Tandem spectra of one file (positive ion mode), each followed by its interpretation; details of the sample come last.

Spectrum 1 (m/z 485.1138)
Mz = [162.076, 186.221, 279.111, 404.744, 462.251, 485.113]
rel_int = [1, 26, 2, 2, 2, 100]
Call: Not annotated. Elutes at 8.1 min.

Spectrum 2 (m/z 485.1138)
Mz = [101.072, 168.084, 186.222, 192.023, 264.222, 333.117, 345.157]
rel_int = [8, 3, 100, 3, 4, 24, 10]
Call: Unassigned. Elutes at 8.1 min.

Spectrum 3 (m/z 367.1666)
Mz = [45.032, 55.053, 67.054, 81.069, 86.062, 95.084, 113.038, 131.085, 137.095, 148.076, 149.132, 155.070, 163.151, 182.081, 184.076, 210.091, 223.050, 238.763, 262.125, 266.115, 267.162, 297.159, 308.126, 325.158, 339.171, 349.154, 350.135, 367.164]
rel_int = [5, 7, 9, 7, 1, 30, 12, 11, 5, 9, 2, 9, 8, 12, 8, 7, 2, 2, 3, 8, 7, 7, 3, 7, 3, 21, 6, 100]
ann = ["", "C4H7+", "C5H7+", "C6H9+", "", "C7H11+", "C9H5+", "C10H11+", "C9H13O+", "C9H10NO+", "C11H17+", "C8H11O3+", "", "C9H12NO3+", "C12H10NO+", "C14H12NO+", "C13H7N2O2+", "", "", "C17H16NO2+", "C18H21NO+•", "C18H21N2O2+", "C19H18NO3+", "", "C20H23N2O3+", "C21H21N2O3+", "C21H20NO4+", "C21H23N2O4+ (precursor)"]
Call: Best ion formula, uncertain: C21H23N2O4+. (p = 0.80). Elutes at 8.1 min.

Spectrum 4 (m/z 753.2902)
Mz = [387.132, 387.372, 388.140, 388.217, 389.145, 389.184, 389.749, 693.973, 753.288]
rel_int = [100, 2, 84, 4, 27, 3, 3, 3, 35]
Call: No confident match or formula. Elutes at 8.1 min.

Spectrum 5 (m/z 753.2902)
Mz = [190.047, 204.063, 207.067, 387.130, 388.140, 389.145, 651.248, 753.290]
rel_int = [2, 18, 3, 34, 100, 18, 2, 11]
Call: Not annotated. Elutes at 8.1 min.

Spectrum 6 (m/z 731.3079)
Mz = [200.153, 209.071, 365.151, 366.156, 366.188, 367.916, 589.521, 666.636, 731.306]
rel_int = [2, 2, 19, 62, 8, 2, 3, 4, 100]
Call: Not annotated. Elutes at 8.1 min.

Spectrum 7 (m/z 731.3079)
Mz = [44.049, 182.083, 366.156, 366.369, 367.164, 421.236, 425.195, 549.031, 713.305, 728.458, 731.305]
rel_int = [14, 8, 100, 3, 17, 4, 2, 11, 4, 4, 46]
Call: Unassigned. Elutes at 8.1 min.

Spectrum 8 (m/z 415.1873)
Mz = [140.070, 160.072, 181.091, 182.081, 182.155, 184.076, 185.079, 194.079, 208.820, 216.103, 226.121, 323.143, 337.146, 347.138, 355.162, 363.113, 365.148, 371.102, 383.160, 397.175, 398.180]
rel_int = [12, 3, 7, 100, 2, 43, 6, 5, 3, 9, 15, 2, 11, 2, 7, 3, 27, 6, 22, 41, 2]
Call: No confident match or formula. Elutes at 8.2 min.

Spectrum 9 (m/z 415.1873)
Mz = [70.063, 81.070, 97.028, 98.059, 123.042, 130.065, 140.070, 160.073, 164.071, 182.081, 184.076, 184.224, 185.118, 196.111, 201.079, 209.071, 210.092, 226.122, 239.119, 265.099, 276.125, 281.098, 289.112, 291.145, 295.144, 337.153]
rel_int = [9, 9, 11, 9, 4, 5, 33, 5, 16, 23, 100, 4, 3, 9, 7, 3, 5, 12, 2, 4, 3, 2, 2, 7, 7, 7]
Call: Unassigned. Elutes at 8.2 min.

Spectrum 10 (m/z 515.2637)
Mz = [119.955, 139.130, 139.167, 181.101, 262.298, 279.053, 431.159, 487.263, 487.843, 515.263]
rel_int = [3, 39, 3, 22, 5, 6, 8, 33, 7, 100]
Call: Not annotated. Elutes at 8.4 min.

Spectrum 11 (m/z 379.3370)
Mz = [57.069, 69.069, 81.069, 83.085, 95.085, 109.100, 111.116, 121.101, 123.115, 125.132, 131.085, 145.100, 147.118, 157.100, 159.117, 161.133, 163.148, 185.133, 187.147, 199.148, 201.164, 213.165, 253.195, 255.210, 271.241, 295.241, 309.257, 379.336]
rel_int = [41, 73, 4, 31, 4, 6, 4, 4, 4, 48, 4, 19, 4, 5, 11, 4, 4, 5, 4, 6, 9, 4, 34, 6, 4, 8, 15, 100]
ann = ["C4H9+", "C5H9+", "C6H9+", "C6H11+", "C7H11+", "C8H13+", "C8H15+", "C9H13+", "", "C9H17+", "C10H11+", "C11H13+", "", "C12H13+", "C12H15+", "C12H17+", "C12H19+", "C14H17+", "C14H19+", "C15H19+", "C15H21+", "C16H21+", "C19H25+", "C19H27+", "C20H31+", "C22H31+", "C23H33+", "C28H43+ (precursor)"]
Call: Ion formula C28H43+; adduct and structure open. (p = 1.00). Elutes at 8.4 min.
Candidates, with the chance of each: Ergosterol, CC(C)C(C)C=CC(C)C1CCC2C3=CC=C4CC(O)CCC4(C)C3CCC21C as [M+H-H2O]+: 0.26 | CC(C)C(C)C=CC(C)C1CCC2C3C(O)C=C4CC(O)CCC4(C)C3CCC12C as [M+H-2H2O]+: 0.08 | CC1=C(C=CC2=CCCC3(C)C2CCC3C(C)C=CC(C)C(C)C)CC(O)CC1 as [M+H-H2O]+: 0.04 | ergosta-7,22-diene-3beta,6beta-diol, CC(C)C(C)C=CC(C)C1CCC2C3=CC(O)C4CC(O)CCC4(C)C3CCC21C as [M+H-2H2O]+: 0.03 | other: 0.59

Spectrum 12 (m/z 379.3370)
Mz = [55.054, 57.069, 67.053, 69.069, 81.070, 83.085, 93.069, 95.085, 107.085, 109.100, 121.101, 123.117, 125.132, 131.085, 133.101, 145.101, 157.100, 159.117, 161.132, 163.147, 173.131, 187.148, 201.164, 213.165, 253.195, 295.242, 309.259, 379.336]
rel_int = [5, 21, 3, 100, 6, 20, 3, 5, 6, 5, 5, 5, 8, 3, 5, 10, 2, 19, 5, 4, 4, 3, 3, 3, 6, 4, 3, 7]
ann = ["C4H7+", "C4H9+", "", "C5H9+", "C6H9+", "C6H11+", "", "C7H11+", "C8H11+", "C8H13+", "C9H13+", "C9H15+", "C9H17+", "", "C10H13+", "C11H13+", "", "C12H15+", "C12H17+", "C12H19+", "", "", "", "", "C19H25+", "C22H31+", "", "C28H43+ (precursor)"]
Call: Ion formula C28H43+; adduct and structure open. Class: Steroids and steroid derivatives. (p = 1.00). Elutes at 8.4 min.
Candidates, with the chance of each: Ergosterol, CC(C)C(C)C=CC(C)C1CCC2C3=CC=C4CC(O)CCC4(C)C3CCC21C as [M+H-H2O]+: 0.26 | CC(C)C(C)C=CC(C)C1CCC2C3C(O)C=C4CC(O)CCC4(C)C3CCC12C as [M+H-2H2O]+: 0.08 | CC1=C(C=CC2=CCCC3(C)C2CCC3C(C)C=CC(C)C(C)C)CC(O)CC1 as [M+H-H2O]+: 0.04 | ergosta-7,22-diene-3beta,6beta-diol, CC(C)C(C)C=CC(C)C1CCC2C3=CC(O)C4CC(O)CCC4(C)C3CCC21C as [M+H-2H2O]+: 0.03 | other: 0.59

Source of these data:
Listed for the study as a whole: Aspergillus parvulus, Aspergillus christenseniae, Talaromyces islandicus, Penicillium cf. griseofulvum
MS platform: 6545 Q-TOF LC/MS
Dataset: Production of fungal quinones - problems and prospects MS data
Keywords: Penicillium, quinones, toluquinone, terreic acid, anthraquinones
